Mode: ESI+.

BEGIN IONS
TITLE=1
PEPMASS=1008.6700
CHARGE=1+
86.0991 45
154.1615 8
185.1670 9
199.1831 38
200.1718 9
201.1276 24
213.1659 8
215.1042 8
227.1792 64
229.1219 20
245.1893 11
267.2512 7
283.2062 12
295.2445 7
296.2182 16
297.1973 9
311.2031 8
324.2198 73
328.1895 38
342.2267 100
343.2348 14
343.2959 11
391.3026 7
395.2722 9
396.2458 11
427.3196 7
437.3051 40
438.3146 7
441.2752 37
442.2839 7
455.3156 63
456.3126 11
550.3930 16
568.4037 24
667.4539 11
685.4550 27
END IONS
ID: Fragments: 568.4037 C35H54NO5+, 396.2458 C27H30N3+, 229.1219 C11H13N6+. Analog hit: Surfactin C | CC(C)CCCCCCCCCC1CC(=O)NC(CCC(=O)O)C(=O)NC(CC(C)C)C(=O)NC(CC(C)C)C(=O)NC(C(C)C)C(=O)NC(CC(=O)O)C(=O)NC(CC(C)C)C(=O)NC(CC(C)C)C(=O)O1 | [M+H]+ | delta -28.0313 | -C2H4. That gives C51H89N7O13 ([M+H]+). The scaffold is a hypothesis. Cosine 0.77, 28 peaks. Eluted at 9.5 min.

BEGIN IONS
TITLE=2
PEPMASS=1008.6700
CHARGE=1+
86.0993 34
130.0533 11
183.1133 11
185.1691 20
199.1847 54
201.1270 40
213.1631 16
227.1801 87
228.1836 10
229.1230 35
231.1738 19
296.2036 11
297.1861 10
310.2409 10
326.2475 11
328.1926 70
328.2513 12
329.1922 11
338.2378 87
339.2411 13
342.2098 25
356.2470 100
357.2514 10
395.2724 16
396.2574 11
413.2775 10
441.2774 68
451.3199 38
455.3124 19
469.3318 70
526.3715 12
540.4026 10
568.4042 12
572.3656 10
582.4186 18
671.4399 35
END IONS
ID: Peaks explained: 395.2724 C25H35N2O2+, 328.1926 C20H26NO3+, 229.1230 C15H17O2+, 227.1801 C17H23+. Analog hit: Surfactin B | CC(C)CCCCCCCCC1CC(=O)NC(CCC(=O)O)C(=O)NC(CC(C)C)C(=O)NC(CC(C)C)C(=O)NC(C(C)C)C(=O)NC(CC(=O)O)C(=O)NC(CC(C)C)C(=O)NC(CC(C)C)C(=O)O1 | [M+H]+ | delta -14.0157 | -CH2. That gives C51H89N7O13 ([M+H]+). The formula is firmer than the structure. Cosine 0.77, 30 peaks. Eluted at 10.5 min.

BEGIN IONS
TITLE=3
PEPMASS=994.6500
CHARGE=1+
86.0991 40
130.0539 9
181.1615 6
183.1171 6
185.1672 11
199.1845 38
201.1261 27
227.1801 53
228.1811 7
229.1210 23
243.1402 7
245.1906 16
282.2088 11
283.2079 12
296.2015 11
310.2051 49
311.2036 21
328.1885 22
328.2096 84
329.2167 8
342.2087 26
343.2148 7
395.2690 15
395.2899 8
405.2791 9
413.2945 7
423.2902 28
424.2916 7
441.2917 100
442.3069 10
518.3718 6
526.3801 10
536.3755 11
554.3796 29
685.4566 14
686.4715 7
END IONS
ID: Assigned ions: 342.2087 C21H28NO3+, 310.2051 C18H24N5+, 229.1210 C11H13N6+, 227.1801 C17H23+. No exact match. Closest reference: Surfactin C, CC(C)CCCCCCCCCC1CC(=O)NC(CCC(=O)O)C(=O)NC(CC(C)C)C(=O)NC(CC(C)C)C(=O)NC(C(C)C)C(=O)NC(CC(=O)O)C(=O)NC(CC(C)C)C(=O)NC(CC(C)C)C(=O)O1 ([M+H]+ 1036.6904), shifted by -42.0470 (-C3H6). Ion C50H88N7O13+, neutral C50H87N7O13. The scaffold is a hypothesis. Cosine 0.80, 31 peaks. Eluted at 8.7 min.

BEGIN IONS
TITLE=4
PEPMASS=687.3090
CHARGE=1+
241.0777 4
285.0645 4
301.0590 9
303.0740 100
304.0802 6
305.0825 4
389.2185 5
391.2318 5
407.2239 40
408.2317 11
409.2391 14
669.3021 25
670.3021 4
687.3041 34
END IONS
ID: Peaks explained: 669.3021 C35H38FN8O5+, 303.0740 C13H11N4O5+. Level 4: C35H39FN8O6 | [M+H]+. Eluted at 1.3 min.

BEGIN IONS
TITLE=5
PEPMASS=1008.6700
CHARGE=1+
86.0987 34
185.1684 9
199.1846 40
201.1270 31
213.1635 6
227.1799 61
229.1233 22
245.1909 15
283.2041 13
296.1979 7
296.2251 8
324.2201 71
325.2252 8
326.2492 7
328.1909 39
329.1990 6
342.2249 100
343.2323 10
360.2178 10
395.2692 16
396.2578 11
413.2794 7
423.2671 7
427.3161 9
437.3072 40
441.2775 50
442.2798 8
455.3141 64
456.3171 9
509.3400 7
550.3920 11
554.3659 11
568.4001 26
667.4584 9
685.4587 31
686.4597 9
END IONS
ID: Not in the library, but it fragments like Surfactin B (CC(C)CCCCCCCCC1CC(=O)NC(CCC(=O)O)C(=O)NC(CC(C)C)C(=O)NC(CC(C)C)C(=O)NC(C(C)C)C(=O)NC(CC(=O)O)C(=O)NC(CC(C)C)C(=O)NC(CC(C)C)C(=O)O1) offset by -14.0157 = -CH2. That gives C51H89N7O13 ([M+H]+). The scaffold is a hypothesis. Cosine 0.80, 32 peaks. Eluted at 9.5 min.

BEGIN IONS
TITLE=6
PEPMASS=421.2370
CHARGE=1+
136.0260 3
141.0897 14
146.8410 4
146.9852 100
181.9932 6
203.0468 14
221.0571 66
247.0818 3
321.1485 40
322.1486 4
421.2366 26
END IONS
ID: Fragments: 221.0571 C6H15NaO5P+, 203.0468 C6H13NaO4P+, 146.9852 C4H4O4P+, 141.0897 C6H14NaO2+. Ion C18H39NaO7P+, likely [M+Na]+ of C18H39O7P; structure open. Likely class: Organic phosphoric acids and derivatives. Eluted at 5.9 min.
Candidates for C18H39O7P [M+Na]+, with the chance of each: 17% Tri(butoxyethyl)phosphate, CCCCOCCOP(=O)(OCCOCCCC)OCCOCCCC; 83% not listed

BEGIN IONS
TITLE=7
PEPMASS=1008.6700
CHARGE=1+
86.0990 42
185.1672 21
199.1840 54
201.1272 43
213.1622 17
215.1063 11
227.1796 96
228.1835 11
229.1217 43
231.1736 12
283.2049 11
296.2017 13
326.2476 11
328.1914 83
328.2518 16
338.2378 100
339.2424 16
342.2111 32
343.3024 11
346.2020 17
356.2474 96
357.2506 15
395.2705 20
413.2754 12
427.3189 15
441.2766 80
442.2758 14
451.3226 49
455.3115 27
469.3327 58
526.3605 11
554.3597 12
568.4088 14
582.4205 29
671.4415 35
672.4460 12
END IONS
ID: Peaks explained: 328.1914 C16H22N7O+, 229.1217 C11H13N6+. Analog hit: Surfactin B | CC(C)CCCCCCCCC1CC(=O)NC(CCC(=O)O)C(=O)NC(CC(C)C)C(=O)NC(CC(C)C)C(=O)NC(C(C)C)C(=O)NC(CC(=O)O)C(=O)NC(CC(C)C)C(=O)NC(CC(C)C)C(=O)O1 | [M+H]+ | delta -14.0157 | -CH2. That gives C51H89N7O13 ([M+H]+). Treat the relationship as a lead only. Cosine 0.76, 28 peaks. Eluted at 10.5 min.

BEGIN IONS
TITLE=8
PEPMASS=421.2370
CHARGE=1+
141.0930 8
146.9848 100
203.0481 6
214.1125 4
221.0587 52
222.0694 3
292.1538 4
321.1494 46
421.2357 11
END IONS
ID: Main product ions: 146.9848 C4H4O4P+, 141.0930 C8H13O2+. Ion C18H39NaO7P+, likely [M+Na]+ of C18H39O7P; structure open. Likely class: Organic phosphoric acids and derivatives. Eluted at 5.9 min.
Candidates for C18H39O7P [M+Na]+, with the chance of each: 17% Tri(butoxyethyl)phosphate, CCCCOCCOP(=O)(OCCOCCCC)OCCOCCCC; 83% not listed

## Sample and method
Source: Bacillus velezensis and Burkholderia glumae
MS platform: Xevo G2 Q-Tof
Preparation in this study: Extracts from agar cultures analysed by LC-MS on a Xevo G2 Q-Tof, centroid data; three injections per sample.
Sample metadata: treatment: co-culture with B. glumae; setting: co-culture zone, B. velezensis side
Project: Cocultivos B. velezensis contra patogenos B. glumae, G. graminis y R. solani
Tags: coculture
